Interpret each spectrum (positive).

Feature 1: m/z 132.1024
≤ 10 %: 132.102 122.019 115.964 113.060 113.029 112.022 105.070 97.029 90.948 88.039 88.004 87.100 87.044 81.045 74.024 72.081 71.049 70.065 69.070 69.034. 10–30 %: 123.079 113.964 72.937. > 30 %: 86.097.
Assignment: Ion formula C6H14NO2+; adduct and structure open. Likely class: Carboxylic acids and derivatives. May be an in-source fragment. RT 1.0 min.
Fragment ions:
69.070 = C5H9+ (CH5NO2 lost)
70.065 = C4H8N+ (C2H6O2 lost)
86.097 = C5H12N+ (CH2O2 lost)
132.102 = C6H14NO2+ (precursor)

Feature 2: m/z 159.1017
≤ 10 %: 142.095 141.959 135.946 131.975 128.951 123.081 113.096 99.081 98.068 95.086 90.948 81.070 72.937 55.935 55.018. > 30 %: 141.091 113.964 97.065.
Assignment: C8H15O3+; most likely C8H14O3 as [M+H]+. No structure assigned. RT 1.2 min.
Fragment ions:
81.070 = C6H9+ (C2H6O3 lost)
95.086 = C7H11+ (CH2O2 + H2O lost)
97.065 = C6H9O+ (C2H6O2 lost)
123.081 = C8H11O+ (2 H2O lost)
141.091 = C8H13O2+ (H2O lost)

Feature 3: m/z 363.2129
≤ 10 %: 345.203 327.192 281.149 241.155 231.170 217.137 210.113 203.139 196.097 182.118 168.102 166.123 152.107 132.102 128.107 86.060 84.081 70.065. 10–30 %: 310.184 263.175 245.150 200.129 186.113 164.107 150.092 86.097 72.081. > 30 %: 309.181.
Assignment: C16H31N2O7+; most likely C16H30N2O7 as [M+H]+. No structure assigned. RT 1.3 min.
Fragment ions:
70.065 = C4H8N+
72.081 = C4H10N+
84.081 = C5H10N+
86.060 = C4H8NO+
86.097 = C5H12N+
128.107 = C7H14NO+
132.102 = C6H14NO2+
150.092 = C9H12NO+
152.107 = C9H14NO+
164.107 = C10H14NO+ (C6H17NO6 lost)
166.123 = C10H16NO+ (C6H15NO6 lost)
168.102 = C9H14NO2+ (C7H17NO5 lost)
182.118 = C10H16NO2+ (C6H15NO5 lost)
186.113 = C9H16NO3+ (C7H15NO4 lost)
196.097 = C10H14NO3+ (C6H17NO4 lost)
200.129 = C10H18NO3+ (C6H13NO4 lost)
203.139 = C9H19N2O3+ (C7H12O4 lost)
231.170 = C11H23N2O3+ (C5H8O4 lost)
241.155 = C12H21N2O3+ (C4H10O4 lost)
245.150 = C11H21N2O4+ (C5H10O3 lost)
263.175 = C15H23N2O2+ (CH8O5 lost)
281.149 = C14H21N2O4+ (C2H10O3 lost)
309.181 = C16H25N2O4+ (3 H2O lost)
327.192 = C16H27N2O5+ (2 H2O lost)
345.203 = C16H29N2O6+ (H2O lost)

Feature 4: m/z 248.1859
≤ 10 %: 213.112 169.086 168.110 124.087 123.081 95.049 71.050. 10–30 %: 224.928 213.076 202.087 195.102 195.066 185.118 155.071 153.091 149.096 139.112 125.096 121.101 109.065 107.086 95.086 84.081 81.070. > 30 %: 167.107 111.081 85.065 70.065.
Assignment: Ion formula C12H26NO4+; adduct and structure open. RT 1.2 min.
Fragment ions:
71.050 = C4H7O+ (C8H19NO3 lost)
81.070 = C6H9+ (C6H17NO4 lost)
85.065 = C5H9O+ (C7H17NO3 lost)
95.049 = C6H7O+ (C6H19NO3 lost)
95.086 = C7H11+ (C5H15NO4 lost)
107.086 = C8H11+ (C4H15NO4 lost)
109.065 = C7H9O+ (C5H17NO3 lost)
111.081 = C7H11O+ (C5H15NO3 lost)
121.101 = C9H13+ (C3H13NO4 lost)
123.081 = C8H11O+ (C4H15NO3 lost)
125.096 = C8H13O+ (C4H13NO3 lost)
139.112 = C9H15O+ (C3H11NO3 lost)
149.096 = C10H13O+ (C2H13NO3 lost)
153.091 = C9H13O2+ (C3H13NO2 lost)
167.107 = C10H15O2+ (C2H11NO2 lost)
185.118 = C10H17O3+ (C2H9NO lost)

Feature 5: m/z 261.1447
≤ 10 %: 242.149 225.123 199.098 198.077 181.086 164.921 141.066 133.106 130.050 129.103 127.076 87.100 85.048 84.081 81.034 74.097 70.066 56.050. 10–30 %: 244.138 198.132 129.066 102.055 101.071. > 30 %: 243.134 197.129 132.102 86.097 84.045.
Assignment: C11H21N2O5+; most likely C11H20N2O5 as [M+H]+. No structure assigned. Likely class: Carboxylic acids and derivatives. RT 0.8 min.
Ranked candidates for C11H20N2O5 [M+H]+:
glutamylisoleucine, CCC(C)C(NC(=O)C(N)CCC(=O)O)C(=O)O: 43%
Glu-Leu, CC(C)CC(NC(=O)C(N)CCC(=O)O)C(=O)O: 3%
gamma-Glu-Ile, CCC(C)C(NC(=O)CCC(N)C(=O)O)C(=O)O: 3%
something else: 51%
Fragment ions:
81.034 = C5H5O+ (C6H16N2O4 lost)
84.045 = C4H6NO+ (C7H15NO4 lost)
84.081 = C5H10N+ (C6H11NO5 lost)
86.097 = C5H12N+ (C6H9NO5 lost)
101.071 = C4H9N2O+ (C7H12O4 lost)
102.055 = C4H8NO2+ (C7H13NO3 lost)
127.076 = C7H11O2+ (C4H10N2O3 lost)
129.066 = C5H9N2O2+ (C6H12O3 lost)
130.050 = C5H8NO3+ (C6H13NO2 lost)
132.102 = C6H14NO2+ (C5H7NO3 lost)
141.066 = C6H9N2O2+ (C5H12O3 lost)
181.086 = C10H13O3+ (CH8N2O2 lost)
197.129 = C10H17N2O2+ (CH2O2 + H2O lost)
198.077 = C9H12NO4+ (C2H9NO lost)
199.098 = C10H15O4+ (CH6N2O lost)
225.123 = C11H17N2O3+ (2 H2O lost)
243.134 = C11H19N2O4+ (H2O lost)

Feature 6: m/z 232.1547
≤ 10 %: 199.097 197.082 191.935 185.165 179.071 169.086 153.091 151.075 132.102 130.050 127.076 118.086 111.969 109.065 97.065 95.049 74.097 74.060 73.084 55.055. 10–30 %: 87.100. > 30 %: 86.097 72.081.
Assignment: Ion formula C11H22NO4+; adduct and structure open. Likely class: Carboxylic acids and derivatives. RT 1.1 min.
Fragment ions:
72.081 = C4H10N+ (C7H12O4 lost)
74.060 = C3H8NO+ (C8H14O3 lost)
74.097 = C4H12N+ (C7H10O4 lost)
86.097 = C5H12N+ (C6H10O4 lost)
95.049 = C6H7O+ (C5H15NO3 lost)
97.065 = C6H9O+ (C5H13NO3 lost)
132.102 = C6H14NO2+ (C5H8O2 lost)

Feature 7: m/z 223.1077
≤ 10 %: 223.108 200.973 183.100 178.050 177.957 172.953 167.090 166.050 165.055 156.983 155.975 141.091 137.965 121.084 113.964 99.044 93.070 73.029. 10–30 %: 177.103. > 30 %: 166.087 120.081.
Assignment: C11H14N2O3, [M+H]+: Glycyl-L-phenylalanine or an isomer (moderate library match). NCC(=O)NC(Cc1ccccc1)C(=O)O. Compound class: Organic acids and derivatives / Carboxylic acids and derivatives. RT 0.9 min.
Fragment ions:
93.070 = C7H9+ (C4H6N2O3 lost)
120.081 = C8H10N+ (C3H5NO3 lost)
165.055 = C9H9O3+ (C2H6N2 lost)
166.087 = C9H12NO2+ (C2H3NO lost)
177.103 = C10H13N2O+ (CH2O2 lost)
223.108 = C11H15N2O3+ (precursor)

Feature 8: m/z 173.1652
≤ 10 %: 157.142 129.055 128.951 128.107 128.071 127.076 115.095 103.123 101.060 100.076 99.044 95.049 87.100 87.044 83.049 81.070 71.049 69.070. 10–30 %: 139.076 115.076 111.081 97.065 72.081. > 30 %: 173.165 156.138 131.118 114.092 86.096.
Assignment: C9H21N2O+; most likely C9H20N2O as [M+H]+. No structure assigned. Likely class: Carboximidic acids and derivatives. RT 0.5 min.
Ranked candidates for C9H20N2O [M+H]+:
N-(5-aminopentyl)butanamide, CCCC(=O)NCCCCCN (in silico): 10%
N-(5-aminopentyl)-2-methylpropanamide, CC(C)C(=O)NCCCCCN: 9%
something else: 81%
Fragment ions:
69.070 = C5H9+ (C4H12N2O lost)
71.049 = C4H7O+ (C5H14N2 lost)
72.081 = C4H10N+ (C5H11NO lost)
81.070 = C6H9+ (C3H12N2O lost)
83.049 = C5H7O+ (C4H14N2 lost)
86.096 = C5H12N+ (C4H9NO lost)
95.049 = C6H7O+ (C3H14N2 lost)
100.076 = C5H10NO+ (C4H11N lost)
103.123 = C5H15N2+ (C4H6O lost)
114.092 = C6H12NO+ (C3H9N lost)
128.107 = C7H14NO+ (C2H7N lost)
131.118 = C6H15N2O+ (C3H6 lost)
156.138 = C9H18NO+ (NH3 lost)
173.165 = C9H21N2O+ (precursor)

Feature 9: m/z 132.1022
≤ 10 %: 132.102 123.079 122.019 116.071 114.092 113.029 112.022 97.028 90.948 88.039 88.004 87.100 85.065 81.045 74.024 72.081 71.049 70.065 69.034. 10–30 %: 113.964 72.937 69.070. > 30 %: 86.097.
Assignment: Ion formula C6H14NO2+; adduct and structure open. Likely class: Carboxylic acids and derivatives. May be an in-source fragment. RT 0.8 min.
Fragment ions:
69.070 = C5H9+ (CH5NO2 lost)
74.024 = C2H4NO2+ (C4H10 lost)
86.097 = C5H12N+ (CH2O2 lost)
132.102 = C6H14NO2+ (precursor)

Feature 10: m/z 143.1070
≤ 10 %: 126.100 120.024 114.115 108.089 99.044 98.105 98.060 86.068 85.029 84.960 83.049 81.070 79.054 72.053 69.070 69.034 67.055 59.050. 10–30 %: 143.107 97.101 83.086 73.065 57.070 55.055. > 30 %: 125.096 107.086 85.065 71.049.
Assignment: Ion formula C8H15O2+; adduct and structure open. RT 1.0 min.
Fragment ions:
55.055 = C4H7+ (C4H8O2 lost)
57.070 = C4H9+ (C4H6O2 lost)
67.055 = C5H7+ (C3H8O2 lost)
69.034 = C4H5O+ (C4H10O lost)
71.049 = C4H7O+ (C4H8O lost)
73.065 = C4H9O+ (C4H6O lost)
79.054 = C6H7+ (C2H8O2 lost)
81.070 = C6H9+ (C2H6O2 lost)
83.049 = C5H7O+ (C3H8O lost)
83.086 = C6H11+ (C2H4O2 lost)
85.065 = C5H9O+ (C3H6O lost)
97.101 = C7H13+ (CH2O2 lost)
99.044 = C5H7O2+ (C3H8 lost)
107.086 = C8H11+ (2 H2O lost)
125.096 = C8H13O+ (H2O lost)
143.107 = C8H15O2+ (precursor)

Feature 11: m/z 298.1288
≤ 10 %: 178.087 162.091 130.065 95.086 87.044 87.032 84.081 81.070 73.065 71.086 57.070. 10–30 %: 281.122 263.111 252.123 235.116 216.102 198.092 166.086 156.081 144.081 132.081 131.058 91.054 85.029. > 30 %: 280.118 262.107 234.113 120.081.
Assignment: Level 3: related to the [M+H]+ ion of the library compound, O=CC(NC(Cc1ccccc1)C(=O)O)C(O)C(O)C(O)CO, with -CH2O (-30.0106 Da). (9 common, 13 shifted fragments) That gives C14H19NO6 ([M+H]+). Treat the relationship as a lead only. RT 0.6 min.
Fragment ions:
85.029 = C4H5O2+
87.044 = C4H7O2+
91.054 = C7H7+
120.081 = C8H10N+ (C6H10O6 lost)
130.065 = C9H8N+ (C5H12O6 lost)
132.081 = C9H10N+ (C5H10O6 lost)
144.081 = C10H10N+ (C4H10O6 lost)
156.081 = C11H10N+ (C3H10O6 lost)
162.091 = C10H12NO+ (C4H8O5 lost)
166.086 = C9H12NO2+ (C5H8O4 lost)
178.087 = C10H12NO2+ (C4H8O4 lost)
198.092 = C13H12NO+ (CH8O5 lost)
216.102 = C13H14NO2+ (CH6O4 lost)
234.113 = C13H16NO3+ (CH2O2 + H2O lost)
252.123 = C13H18NO4+ (CH2O2 lost)
262.107 = C14H16NO4+ (2 H2O lost)
280.118 = C14H18NO5+ (H2O lost)

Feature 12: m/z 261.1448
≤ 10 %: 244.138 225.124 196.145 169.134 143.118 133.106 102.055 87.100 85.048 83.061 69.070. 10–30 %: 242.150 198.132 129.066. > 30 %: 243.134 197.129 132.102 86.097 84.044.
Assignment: Ion formula C11H21N2O5+; adduct and structure open. Likely class: Carboxylic acids and derivatives. RT 0.6 min.
Fragment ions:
83.061 = C4H7N2+ (C7H14O5 lost)
84.044 = C4H6NO+ (C7H15NO4 lost)
86.097 = C5H12N+ (C6H9NO5 lost)
102.055 = C4H8NO2+ (C7H13NO3 lost)
129.066 = C5H9N2O2+ (C6H12O3 lost)
132.102 = C6H14NO2+ (C5H7NO3 lost)
143.118 = C7H15N2O+ (C4H6O4 lost)
197.129 = C10H17N2O2+ (CH2O2 + H2O lost)
225.124 = C11H17N2O3+ (2 H2O lost)
243.134 = C11H19N2O4+ (H2O lost)

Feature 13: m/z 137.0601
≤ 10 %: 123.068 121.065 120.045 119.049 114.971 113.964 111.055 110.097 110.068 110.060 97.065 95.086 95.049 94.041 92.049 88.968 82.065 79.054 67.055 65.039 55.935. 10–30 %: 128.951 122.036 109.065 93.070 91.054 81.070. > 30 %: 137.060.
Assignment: Ion formula C8H9O2+; adduct and structure open. May be an in-source fragment. RT 1.0 min.
Fragment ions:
65.039 = C5H5+ (C3H4O2 lost)
67.055 = C5H7+ (C3H2O2 lost)
79.054 = C6H7+ (C2H2O2 lost)
81.070 = C6H9+ (C2O2 lost)
91.054 = C7H7+ (CH2O2 lost)
93.070 = C7H9+ (CO2 lost)
94.041 = C6H6O+•
95.049 = C6H7O+ (C2H2O lost)
109.065 = C7H9O+ (CO lost)
119.049 = C8H7O+ (H2O lost)
122.036 = C7H6O2+•
137.060 = C8H9O2+ (precursor)

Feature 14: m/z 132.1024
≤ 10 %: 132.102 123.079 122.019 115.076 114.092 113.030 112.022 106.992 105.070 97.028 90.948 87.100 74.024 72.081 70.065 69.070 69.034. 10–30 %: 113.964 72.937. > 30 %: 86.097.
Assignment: C6H14NO2+; most likely C6H13NO2 as [M+H]+. No structure assigned. Likely class: Carboxylic acids and derivatives. RT 1.2 min.
Ranked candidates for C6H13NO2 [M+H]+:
Leucine, CC(C)CC(N)C(=O)O: 22%
Isoleucine, CCC(C)C(N)C(=O)O: 12%
Norleucine, CCCCC(N)C(=O)O: 5%
something else: 61%
Fragment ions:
69.034 = C4H5O+ (C2H9NO lost)
69.070 = C5H9+ (CH5NO2 lost)
86.097 = C5H12N+ (CH2O2 lost)
132.102 = C6H14NO2+ (precursor)

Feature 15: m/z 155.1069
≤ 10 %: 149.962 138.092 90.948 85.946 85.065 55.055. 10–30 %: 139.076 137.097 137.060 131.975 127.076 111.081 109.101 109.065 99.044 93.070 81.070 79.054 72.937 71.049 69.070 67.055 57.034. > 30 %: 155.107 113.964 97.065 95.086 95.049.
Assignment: C9H15O2+; most likely C9H14O2 as [M+H]+. No structure assigned. RT 1.3 min.
Ranked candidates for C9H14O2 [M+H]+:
4-methyloct-3-ene-2,7-dione, CC(=O)C=C(C)CCC(C)=O: 6%
3-methyloct-3-ene-2,7-dione, CC(=O)CCC=C(C)C(C)=O: 6%
something else: 88%
Fragment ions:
55.055 = C4H7+ (C5H8O2 lost)
57.034 = C3H5O+ (C6H10O lost)
67.055 = C5H7+ (C4H8O2 lost)
69.070 = C5H9+ (C4H6O2 lost)
71.049 = C4H7O+ (C5H8O lost)
79.054 = C6H7+ (C3H8O2 lost)
81.070 = C6H9+ (C3H6O2 lost)
85.065 = C5H9O+ (C4H6O lost)
93.070 = C7H9+ (C2H6O2 lost)
95.049 = C6H7O+ (C3H8O lost)
95.086 = C7H11+ (C2H4O2 lost)
97.065 = C6H9O+ (C3H6O lost)
99.044 = C5H7O2+ (C4H8 lost)
109.065 = C7H9O+ (C2H6O lost)
109.101 = C8H13+ (CH2O2 lost)
111.081 = C7H11O+ (C2H4O lost)
127.076 = C7H11O2+ (C2H4 lost)
137.097 = C9H13O+ (H2O lost)
139.076 = C8H11O2+ (CH4 lost)
155.107 = C9H15O2+ (precursor)

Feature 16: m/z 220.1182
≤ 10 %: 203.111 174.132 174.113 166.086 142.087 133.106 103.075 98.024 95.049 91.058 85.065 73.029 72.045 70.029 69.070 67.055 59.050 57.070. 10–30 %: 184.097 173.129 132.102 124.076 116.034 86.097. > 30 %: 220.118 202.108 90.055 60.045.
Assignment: Level 3: C9H17NO5 | [M+H]+ | pantothenic acid or isomer | CC(C)(CO)C(O)C(=O)NCCC(=O)O. Compound class: Organooxygen compounds. RT 0.6 min.
Fragment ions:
57.070 = C4H9+ (C5H9NO5 lost)
59.050 = C3H7O+ (C6H11NO4 lost)
67.055 = C5H7+ (C4H11NO5 lost)
69.070 = C5H9+ (C4H9NO5 lost)
70.029 = C3H4NO+ (C6H14O4 lost)
72.045 = C3H6NO+ (C6H12O4 lost)
73.029 = C3H5O2+ (C6H13NO3 lost)
85.065 = C5H9O+ (C4H9NO4 lost)
86.097 = C5H12N+ (C4H6O5 lost)
90.055 = C3H8NO2+ (C6H10O3 lost)
95.049 = C6H7O+ (C3H11NO4 lost)
98.024 = C4H4NO2+ (C5H14O3 lost)
103.075 = C5H11O2+ (C4H7NO3 lost)
116.034 = C4H6NO3+ (C5H12O2 lost)
124.076 = C7H10NO+ (C2H8O4 lost)
142.087 = C7H12NO2+ (C2H6O3 lost)
166.086 = C9H12NO2+ (3 H2O lost)
174.113 = C8H16NO3+ (CH2O2 lost)
184.097 = C9H14NO3+ (2 H2O lost)
202.108 = C9H16NO4+ (H2O lost)
220.118 = C9H18NO5+ (precursor)

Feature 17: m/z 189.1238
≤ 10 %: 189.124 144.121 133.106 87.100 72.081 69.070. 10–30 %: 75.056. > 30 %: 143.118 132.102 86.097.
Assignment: C8H17N2O3+; most likely C8H16N2O3 as [M+H]+. No structure assigned. Likely class: Carboxylic acids and derivatives. RT 0.5 min.
Ranked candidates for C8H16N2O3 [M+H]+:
Gly-Ile, CCC(C)C(NC(=O)CN)C(=O)O: 15%
Gly-Leu, CC(C)CC(NC(=O)CN)C(=O)O: 12%
something else: 73%
Fragment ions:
69.070 = C5H9+ (C3H8N2O3 lost)
75.056 = C2H7N2O+ (C6H10O2 lost)
86.097 = C5H12N+ (C3H5NO3 lost)
132.102 = C6H14NO2+ (C2H3NO lost)
143.118 = C7H15N2O+ (CH2O2 lost)
189.124 = C8H17N2O3+ (precursor)

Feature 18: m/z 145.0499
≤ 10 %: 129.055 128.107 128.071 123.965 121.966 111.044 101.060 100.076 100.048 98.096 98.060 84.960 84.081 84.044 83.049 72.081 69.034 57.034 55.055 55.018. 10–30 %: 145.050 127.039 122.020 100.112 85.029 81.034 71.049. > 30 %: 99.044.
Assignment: Ion formula C6H9O4+; adduct and structure open. RT 1.3 min.
Fragment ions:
55.055 = C4H7+ (C2H2O4 lost)
57.034 = C3H5O+ (C3H4O3 lost)
69.034 = C4H5O+ (C2H4O3 lost)
71.049 = C4H7O+ (C2H2O3 lost)
81.034 = C5H5O+ (CH2O2 + H2O lost)
83.049 = C5H7O+ (CH2O3 lost)
85.029 = C4H5O2+ (C2H4O2 lost)
99.044 = C5H7O2+ (CH2O2 lost)
127.039 = C6H7O3+ (H2O lost)
145.050 = C6H9O4+ (precursor)

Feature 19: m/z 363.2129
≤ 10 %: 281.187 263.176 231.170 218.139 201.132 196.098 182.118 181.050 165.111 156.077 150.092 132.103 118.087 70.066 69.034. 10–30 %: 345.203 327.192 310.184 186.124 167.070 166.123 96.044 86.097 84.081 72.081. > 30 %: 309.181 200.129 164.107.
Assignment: C16H31N2O7+; most likely C16H30N2O7 as [M+H]+. No structure assigned. RT 0.9 min.
Fragment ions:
69.034 = C4H5O+
70.066 = C4H8N+
72.081 = C4H10N+
84.081 = C5H10N+
86.097 = C5H12N+
96.044 = C5H6NO+
118.087 = C5H12NO2+
132.103 = C6H14NO2+
150.092 = C9H12NO+
164.107 = C10H14NO+ (C6H17NO6 lost)
166.123 = C10H16NO+ (C6H15NO6 lost)
167.070 = C9H11O3+ (C7H20N2O4 lost)
181.050 = C9H9O4+ (C7H22N2O3 lost)
182.118 = C10H16NO2+ (C6H15NO5 lost)
196.098 = C10H14NO3+ (C6H17NO4 lost)
200.129 = C10H18NO3+ (C6H13NO4 lost)
218.139 = C10H20NO4+ (C6H11NO3 lost)
231.170 = C11H23N2O3+ (C5H8O4 lost)
263.176 = C15H23N2O2+ (CH8O5 lost)
281.187 = C15H25N2O3+ (CH6O4 lost)
309.181 = C16H25N2O4+ (3 H2O lost)
327.192 = C16H27N2O5+ (2 H2O lost)
345.203 = C16H29N2O6+ (H2O lost)

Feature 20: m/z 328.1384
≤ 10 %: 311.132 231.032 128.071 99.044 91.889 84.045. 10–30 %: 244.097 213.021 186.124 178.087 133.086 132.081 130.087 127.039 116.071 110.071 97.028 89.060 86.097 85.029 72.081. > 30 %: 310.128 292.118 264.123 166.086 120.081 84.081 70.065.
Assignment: Ion formula probably C15H22NO7+. RT 0.7 min.
Fragment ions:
70.065 = C4H8N+
72.081 = C4H10N+
84.045 = C4H6NO+
84.081 = C5H10N+
85.029 = C4H5O2+
86.097 = C5H12N+
89.060 = C4H9O2+
97.028 = C5H5O2+
99.044 = C5H7O2+
116.071 = C5H10NO2+
120.081 = C8H10N+
127.039 = C6H7O3+
128.071 = C6H10NO2+
130.087 = C6H12NO2+ (C9H10O5 lost)
132.081 = C9H10N+ (C6H12O7 lost)
133.086 = C6H13O3+ (C9H9NO4 lost)
166.086 = C9H12NO2+ (C6H10O5 lost)
178.087 = C10H12NO2+ (C5H10O5 lost)
244.097 = C14H14NO3+ (CH8O4 lost)
264.123 = C14H18NO4+ (CH2O2 + H2O lost)
292.118 = C15H18NO5+ (2 H2O lost)
310.128 = C15H20NO6+ (H2O lost)

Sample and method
Source: Homo sapiens
Instrument: Q Exactive
Study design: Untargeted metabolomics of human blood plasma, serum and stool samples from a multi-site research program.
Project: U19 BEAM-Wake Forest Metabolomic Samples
